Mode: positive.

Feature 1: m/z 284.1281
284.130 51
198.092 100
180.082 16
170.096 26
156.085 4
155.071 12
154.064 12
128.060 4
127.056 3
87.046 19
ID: Ion formula C17H18NO3+; adduct and structure open. (p = 0.99). Retention time: 7.0 min.
Peak assignments: 154.064 C11H8N+; 155.071 C8H11O3+; 170.096 C12H12N+; 180.082 C13H10N+; 198.092 C13H12NO+; 284.130 C17H18NO3+ precursor

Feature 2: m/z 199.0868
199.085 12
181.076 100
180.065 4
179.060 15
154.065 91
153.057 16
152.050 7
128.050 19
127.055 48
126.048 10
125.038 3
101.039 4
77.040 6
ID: Ion C12H11N2O+, likely [M+H]+ of C12H10N2O; structure open. (p = 0.95). Retention time: 6.8 min.
Candidates for C12H10N2O [M+H]+, with the chance of each: OCc1nccc2c1[nH]c1ccccc12 0.19; 9H-pyrido[3,4-b]indol-3-ylmethanol, OCc1cc2c(cn1)[nH]c1ccccc12 0.12; something else 0.69
Peak assignments: 127.055 C10H7+; 128.050 C9H6N+; 152.050 C11H6N+; 154.065 C11H8N+; 181.076 C12H9N2+; 199.085 C12H11N2O+ precursor

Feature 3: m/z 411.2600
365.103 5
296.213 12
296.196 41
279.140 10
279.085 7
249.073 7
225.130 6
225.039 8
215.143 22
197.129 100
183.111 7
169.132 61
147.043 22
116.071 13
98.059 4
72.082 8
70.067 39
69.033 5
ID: Ion C20H35N4O5+, likely [M+H]+ of C20H34N4O5; structure open. Class: Polypeptides. (p = 0.96). Retention time: 7.4 min.
Candidates for C20H34N4O5 [M+H]+, with the chance of each: CC(C)C(N)C(=O)N1CCCC1C(=O)NC(C(=O)N1CCCC1C(=O)O)C(C)C (in silico) 0.21; Pro-Val-Val-Pro, CC(C)C(NC(=O)C1CCCN1)C(=O)NC(C(=O)N1CCCC1C(=O)O)C(C)C 0.04; something else 0.75
Peak assignments: 69.033 C4H5O+; 72.082 C4H10N+; 116.071 C5H10NO2+; 147.043 C9H7O2+; 183.111 C9H15N2O2+; 197.129 C10H17N2O2+; 215.143 C15H19O+; 296.196 C15H26N3O3+; 296.213 C19H26N3+

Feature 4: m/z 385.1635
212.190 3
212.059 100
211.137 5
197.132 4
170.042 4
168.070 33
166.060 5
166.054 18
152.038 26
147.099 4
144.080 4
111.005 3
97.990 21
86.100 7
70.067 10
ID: Not annotated. Retention time: 7.2 min.

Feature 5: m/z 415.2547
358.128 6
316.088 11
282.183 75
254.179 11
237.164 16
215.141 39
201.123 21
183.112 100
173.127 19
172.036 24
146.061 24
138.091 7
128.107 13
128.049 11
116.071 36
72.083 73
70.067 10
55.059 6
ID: Ion C19H35N4O6+, likely [M+H]+ of C19H34N4O6; structure open. (p = 0.97). Retention time: 7.4 min.
Candidates for C19H34N4O6 [M+H]+, with the chance of each: CC(C)C(N)C(=O)NC(C(=O)NC(C(=O)N1CCCC1C(=O)O)C(C)C)C(C)O (in silico) 0.10; something else 0.90
Peak assignments: 116.071 C5H10NO2+; 128.049 C9H6N+; 128.107 C7H14NO+; 138.091 C8H12NO+; 146.061 C9H8NO+; 172.036 C5H6N3O4+; 183.112 C9H15N2O2+; 201.123 C9H17N2O3+; 215.141 C10H19N2O3+

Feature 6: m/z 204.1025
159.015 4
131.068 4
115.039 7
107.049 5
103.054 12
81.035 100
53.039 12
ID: Ion formula C12H14NO2+; adduct and structure open. (p = 0.98). Retention time: 6.8 min.
Peak assignments: 53.039 C4H5+; 81.035 C5H5O+; 103.054 C8H7+; 107.049 C7H7O+

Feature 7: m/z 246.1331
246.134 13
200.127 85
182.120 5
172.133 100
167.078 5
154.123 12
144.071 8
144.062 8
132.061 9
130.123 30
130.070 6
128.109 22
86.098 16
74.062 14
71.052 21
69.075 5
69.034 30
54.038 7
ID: Ion C11H20NO5+, likely [M+H]+ of C11H19NO5; structure open. Class: Carboxylic acids and derivatives. (p = 0.98). Retention time: 7.4 min.
Peak assignments: 69.034 C4H5O+; 86.098 C5H12N+; 130.123 C7H16NO+; 154.123 C9H16NO+; 172.133 C9H18NO2+; 200.127 C10H18NO3+; 246.134 C11H20NO5+ precursor

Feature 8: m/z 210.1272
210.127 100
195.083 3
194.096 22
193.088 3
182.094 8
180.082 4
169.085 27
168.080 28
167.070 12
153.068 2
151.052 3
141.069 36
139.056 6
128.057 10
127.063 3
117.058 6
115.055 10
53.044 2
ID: Ion formula C15H16N+; adduct and structure open. (p = 1.00). Retention time: 7.4 min.
Candidates for C15H15N [M+H]+, with the chance of each: Centanafadine, c1ccc2cc(C34CNCC3C4)ccc2c1 0.35; something else 0.65
Peak assignments: 115.055 C9H7+; 139.056 C11H7+; 141.069 C11H9+; 168.080 C12H10N+; 180.082 C13H10N+; 194.096 C14H12N+; 210.127 C15H16N+ precursor

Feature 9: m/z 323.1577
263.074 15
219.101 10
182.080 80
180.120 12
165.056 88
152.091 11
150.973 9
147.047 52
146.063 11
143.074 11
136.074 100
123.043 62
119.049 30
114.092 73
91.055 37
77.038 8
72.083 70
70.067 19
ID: Ion C16H23N2O5+, likely [M+H]+ of C16H22N2O5; structure open. Class: Carboxylic acids and derivatives. (p = 0.94). Retention time: 6.9 min.
Candidates for C16H22N2O5 [M+H]+, with the chance of each: CC(=O)NC(C(=O)NC(Cc1ccc(O)cc1)C(=O)O)C(C)C (in silico) 0.12; something else 0.88
Peak assignments: 77.038 C6H5+; 91.055 C7H7+; 114.092 C6H12NO+; 119.049 C8H7O+; 123.043 C7H7O2+; 152.091 C5H14NO4+; 165.056 C9H9O3+; 182.080 C9H12NO3+; 219.101 C13H15O3+

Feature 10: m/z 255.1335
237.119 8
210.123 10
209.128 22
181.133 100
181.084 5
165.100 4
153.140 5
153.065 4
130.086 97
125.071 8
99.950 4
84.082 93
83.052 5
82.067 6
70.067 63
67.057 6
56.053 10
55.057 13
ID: Ion C12H19N2O4+, likely [M+H]+ of C12H18N2O4; structure open. Class: Carboxylic acids and derivatives. (p = 0.99). Retention time: 6.9 min.
Peak assignments: 84.082 C5H10N+; 125.071 C6H9N2O+; 130.086 C6H12NO2+; 153.140 C9H17N2+; 181.133 C10H17N2O+; 209.128 C11H17N2O2+

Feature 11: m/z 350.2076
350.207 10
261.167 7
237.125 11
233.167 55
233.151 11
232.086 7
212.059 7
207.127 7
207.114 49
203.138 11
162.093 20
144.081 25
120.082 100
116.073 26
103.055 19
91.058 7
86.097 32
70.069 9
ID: Ion C18H28N3O4+, likely [M+H]+ of C18H27N3O4; structure open. (p = 0.96). Retention time: 7.1 min.
Candidates for C18H27N3O4 [M+H]+, with the chance of each: Ile-Phe-Ala, CCC(C)C(N)C(=O)NC(Cc1ccccc1)C(=O)NC(C)C(=O)O 0.06; Leu-Phe-Ala, CC(C)CC(N)C(=O)NC(Cc1ccccc1)C(=O)NC(C)C(=O)O 0.06; Phe-Ile-Ala, CCC(C)C(NC(=O)C(N)Cc1ccccc1)C(=O)NC(C)C(=O)O 0.04; Phe-Ala-Ile, CCC(C)C(NC(=O)C(C)NC(=O)C(N)Cc1ccccc1)C(=O)O 0.04; Phe-Leu-Ala, CC(C)CC(NC(=O)C(N)Cc1ccccc1)C(=O)NC(C)C(=O)O 0.03; something else 0.77
Peak assignments: 86.097 C5H12N+; 103.055 C8H7+; 120.082 C8H10N+; 144.081 C10H10N+; 162.093 C10H12NO+; 203.138 C9H19N2O3+; 207.114 C11H15N2O2+; 233.151 C10H21N2O4+; 350.207 C18H28N3O4+ precursor

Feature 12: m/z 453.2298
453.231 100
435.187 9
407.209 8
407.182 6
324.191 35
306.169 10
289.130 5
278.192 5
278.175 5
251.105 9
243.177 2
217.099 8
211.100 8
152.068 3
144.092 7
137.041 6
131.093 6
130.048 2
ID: Ion C19H34N4NaO7+, likely [M+Na]+ of C19H34N4O7; structure open. This ion alone may not settle the call. (p = 0.92). Retention time: 7.3 min.
Peak assignments: 130.048 C3H9NNaO3+; 131.093 C4H11N4O+; 152.068 C6H11NNaO2+; 251.105 C17H15O2+; 278.175 C16H24NO3+; 407.182 C18H28N2NaO7+; 453.231 C19H34N4NaO7+ precursor

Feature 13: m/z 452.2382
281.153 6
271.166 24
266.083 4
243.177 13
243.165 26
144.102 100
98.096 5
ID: Ion C22H34N3O7+, likely [M+H]+ of C22H33N3O7; structure open. Class: Carboxylic acids and derivatives. (p = 0.96). Retention time: 7.4 min.
Peak assignments: 98.096 C6H12N+; 144.102 C7H14NO2+; 271.166 C13H23N2O4+; 281.153 C19H21O2+

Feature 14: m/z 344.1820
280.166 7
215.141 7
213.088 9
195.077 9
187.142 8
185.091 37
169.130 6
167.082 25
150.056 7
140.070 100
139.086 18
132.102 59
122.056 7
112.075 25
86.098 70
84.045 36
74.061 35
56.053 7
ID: Ion formula C15H26N3O6+; adduct and structure open. (p = 1.00). Retention time: 7.0 min.
Peak assignments: 74.061 C3H8NO+; 84.045 C4H6NO+; 86.098 C5H12N+; 112.075 C6H10NO+; 132.102 C6H14NO2+; 139.086 C7H11N2O+; 140.070 C7H10NO2+; 150.056 C8H8NO2+; 167.082 C8H11N2O2+; 185.091 C8H13N2O3+; 195.077 C9H11N2O3+; 213.088 C9H13N2O4+; 215.141 C10H19N2O3+; 280.166 C14H22N3O3+

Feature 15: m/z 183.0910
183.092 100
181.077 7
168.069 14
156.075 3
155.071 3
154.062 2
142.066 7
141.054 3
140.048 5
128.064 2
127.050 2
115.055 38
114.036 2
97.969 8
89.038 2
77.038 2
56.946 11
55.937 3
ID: Ion C12H11N2+, likely [M+H]+ of C12H10N2; structure open. (p = 0.93). Retention time: 6.9 min.
Candidates for C12H10N2 [M+H]+, with the chance of each: Harman, Cc1nccc2c1[nH]c1ccccc12 0.31; something else 0.69
Peak assignments: 77.038 C6H5+; 89.038 C7H5+; 115.055 C9H7+; 142.066 C10H8N+; 183.092 C12H11N2+ precursor

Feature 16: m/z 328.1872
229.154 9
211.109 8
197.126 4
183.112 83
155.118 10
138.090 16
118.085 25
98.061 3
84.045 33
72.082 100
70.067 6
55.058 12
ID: Ion C15H26N3O5+, likely [M+H]+ of C15H25N3O5; structure open. (p = 0.91). Retention time: 6.8 min.
Candidates, with the chance of each: CC(C)C(NC(=O)C(NC(=O)C1CCC(=O)N1)C(C)C)C(=O)O as [M+H]+ (in silico) 0.19; Glu-Val-Val, CC(C)C(NC(=O)C(NC(=O)C(N)CCC(=O)O)C(C)C)C(=O)O as [M+H-H2O]+ 0.11; something else 0.70
Peak assignments: 72.082 C4H10N+; 84.045 C4H6NO+; 118.085 C5H12NO2+; 138.090 C8H12NO+; 155.118 C8H15N2O+; 183.112 C9H15N2O2+; 211.109 C10H15N2O3+; 229.154 C11H21N2O3+

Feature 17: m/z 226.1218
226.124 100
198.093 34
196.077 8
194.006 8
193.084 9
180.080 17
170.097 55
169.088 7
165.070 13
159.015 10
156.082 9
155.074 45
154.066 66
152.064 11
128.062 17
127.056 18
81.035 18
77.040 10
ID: Ion formula C15H16NO+; adduct and structure open. (p = 0.98). Retention time: 6.9 min.
Peak assignments: 77.040 C6H5+; 154.066 C11H8N+; 156.082 C11H10N+; 165.070 C13H9+; 170.097 C12H12N+; 180.080 C13H10N+; 196.077 C13H10NO+; 226.124 C15H16NO+ precursor

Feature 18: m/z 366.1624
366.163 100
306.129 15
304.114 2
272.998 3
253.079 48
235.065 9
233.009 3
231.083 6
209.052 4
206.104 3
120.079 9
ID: Ion formula C15H25N3NaO6+; adduct and structure open. This ion alone may not settle the call. (p = 0.98). Retention time: 7.1 min.
Peak assignments: 120.079 C6H11NNa+; 253.079 C9H14N2NaO5+; 366.163 C15H25N3NaO6+ precursor

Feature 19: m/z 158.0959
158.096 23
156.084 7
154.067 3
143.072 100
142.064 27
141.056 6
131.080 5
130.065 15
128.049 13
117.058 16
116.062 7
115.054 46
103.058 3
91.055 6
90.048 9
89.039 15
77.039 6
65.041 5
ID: Ion formula C11H12N+; adduct and structure open. May be an in-source fragment. (p = 1.00). Retention time: 6.8 min.
Peak assignments: 77.039 C6H5+; 89.039 C7H5+; 91.055 C7H7+; 115.054 C9H7+; 128.049 C9H6N+; 130.065 C9H8N+; 142.064 C10H8N+; 158.096 C11H12N+ precursor

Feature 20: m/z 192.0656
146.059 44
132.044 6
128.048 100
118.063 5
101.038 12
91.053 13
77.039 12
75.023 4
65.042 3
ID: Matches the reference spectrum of (2-oxo-2,3-dihydro-1H-indol-3-yl)acetic acid. Formula C10H9NO3, ion [M+H]+, structure O=C(O)CC1C(O)=Nc2ccccc21. The isomer 2-oxo-1,2,3,4-tetrahydroquinoline-4-carboxylic acid (O=C1CC(C(=O)O)c2ccccc2N1) fits about as well. Compound class: Indoles and derivatives. Retention time: 7.0 min.
Peak assignments: 91.053 C7H7+; 101.038 C8H5+; 128.048 C9H6N+; 132.044 C8H6NO+

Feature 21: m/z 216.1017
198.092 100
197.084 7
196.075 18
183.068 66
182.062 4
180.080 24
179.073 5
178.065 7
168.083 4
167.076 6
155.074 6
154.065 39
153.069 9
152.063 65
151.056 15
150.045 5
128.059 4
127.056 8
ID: Ion C13H14NO2+, likely [M+H]+ of C13H13NO2; structure open. (p = 1.00). Retention time: 7.4 min.
Peak assignments: 127.056 C10H7+; 154.065 C11H8N+; 180.080 C13H10N+; 182.062 C12H8NO+; 198.092 C13H12NO+

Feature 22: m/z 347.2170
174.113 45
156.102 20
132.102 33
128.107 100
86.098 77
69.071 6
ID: Ion formula C16H31N2O6+; adduct and structure open. Class: Carboxylic acids and derivatives. (p = 1.00). Retention time: 7.3 min.
Candidates for C8H15NO3 [2M+H]+, with the chance of each: N-acetyl-l-leucine, CC(=O)NC(CC(C)C)C(=O)O 0.30; N-Acetyl-allo-isoleucine, CCC(C)C(NC(C)=O)C(=O)O 0.05; N-acetyl-d-norleucine, CCCCC(NC(C)=O)C(=O)O 0.04; something else 0.61
Peak assignments: 128.107 C7H14NO+; 132.102 C6H14NO2+; 156.102 C8H14NO2+; 174.113 C8H16NO3+

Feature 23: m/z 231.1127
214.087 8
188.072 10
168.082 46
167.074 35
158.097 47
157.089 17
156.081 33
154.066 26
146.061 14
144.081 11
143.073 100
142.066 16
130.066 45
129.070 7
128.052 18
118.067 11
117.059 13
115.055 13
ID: Putatively Tetrahydroharman-3-carboxylic acid (C13H14N2O2, [M+H]+): CC1NC(C(=O)O)Cc2c1[nH]c1ccccc21. Belongs to Alkaloids and derivatives / Harmala alkaloids. Retention time: 6.8 min.
Peak assignments: 115.055 C9H7+; 129.070 C10H9+; 130.066 C9H8N+ indolylmethyl (quinolinium); 142.066 C10H8N+; 144.081 C10H10N+; 146.061 C9H8NO+; 154.066 C11H8N+; 156.081 C11H10N+; 158.097 C11H12N+; 168.082 C12H10N+

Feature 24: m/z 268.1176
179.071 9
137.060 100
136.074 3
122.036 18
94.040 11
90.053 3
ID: Ion formula C13H18NO5+; adduct and structure open. Class: Carboxylic acids and derivatives. (p = 1.00). Retention time: 7.0 min.
Peak assignments: 137.060 C8H9O2+; 179.071 C10H11O3+

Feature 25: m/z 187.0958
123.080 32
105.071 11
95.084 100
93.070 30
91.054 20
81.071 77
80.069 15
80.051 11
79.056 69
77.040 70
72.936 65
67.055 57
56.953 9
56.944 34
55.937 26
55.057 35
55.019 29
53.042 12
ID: Ion C9H15O4+, likely [M+H]+ of C9H14O4; structure open. (p = 0.96). Retention time: 7.4 min.
Peak assignments: 55.019 C3H3O+; 67.055 C5H7+; 81.071 C6H9+; 91.054 C7H7+; 93.070 C7H9+; 95.084 C7H11+; 105.071 C8H9+; 123.080 C8H11O+

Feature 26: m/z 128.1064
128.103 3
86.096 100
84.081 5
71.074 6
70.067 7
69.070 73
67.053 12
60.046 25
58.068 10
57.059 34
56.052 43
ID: Ion formula C7H14NO+; adduct and structure open. (p = 1.00). Retention time: 7.2 min.
Peak assignments: 69.070 C5H9+; 84.081 C5H10N+; 86.096 C5H12N+

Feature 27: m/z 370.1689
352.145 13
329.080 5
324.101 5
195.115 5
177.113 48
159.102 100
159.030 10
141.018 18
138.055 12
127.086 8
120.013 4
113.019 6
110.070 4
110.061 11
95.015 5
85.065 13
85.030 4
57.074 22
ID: Ion C14H28NO10+, likely [M+NH4]+ of C14H24O10; structure open. (p = 0.94). Retention time: 6.9 min.
Peak assignments: 85.065 C5H9O+; 141.018 C6H5O4+; 159.030 C6H7O5+; 159.102 C8H15O3+; 177.113 C8H17O4+

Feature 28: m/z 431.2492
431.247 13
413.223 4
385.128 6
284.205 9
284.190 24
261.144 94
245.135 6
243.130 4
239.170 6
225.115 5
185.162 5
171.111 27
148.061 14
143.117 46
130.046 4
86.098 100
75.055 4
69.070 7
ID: Ion C19H35N4O7+, likely [M+H]+ of C19H34N4O7; structure open. (p = 0.95). Retention time: 7.3 min.
Candidates for C19H34N4O7 [M+H]+, with the chance of each: CCC(C)C(NC(=O)CN)C(=O)NC(C(=O)NC(CCC(=O)O)C(=O)O)C(C)CC (in silico) 0.08; CCC(C)C(NC(=O)CN)C(=O)NC(CC(C)C)C(=O)NC(CCC(=O)O)C(=O)O (in silico) 0.04; CC(C)CC(N)C(=O)NCC(=O)NC(CC(C)C)C(=O)NC(CCC(=O)O)C(=O)O 0.04; something else 0.84
Peak assignments: 69.070 C5H9+; 86.098 C5H12N+; 148.061 C5H10NO4+; 239.170 C8H23N4O4+; 261.144 C11H21N2O5+; 431.247 C19H35N4O7+ precursor

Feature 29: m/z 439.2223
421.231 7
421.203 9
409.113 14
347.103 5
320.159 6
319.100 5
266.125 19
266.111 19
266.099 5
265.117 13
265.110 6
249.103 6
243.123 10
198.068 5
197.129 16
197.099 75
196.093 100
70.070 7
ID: Not annotated. Retention time: 7.2 min.

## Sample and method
Source given for the study: vinegar
MS platform: Agilent 5977B,  TripleTOF5600
Material: commercial vinegar
Study: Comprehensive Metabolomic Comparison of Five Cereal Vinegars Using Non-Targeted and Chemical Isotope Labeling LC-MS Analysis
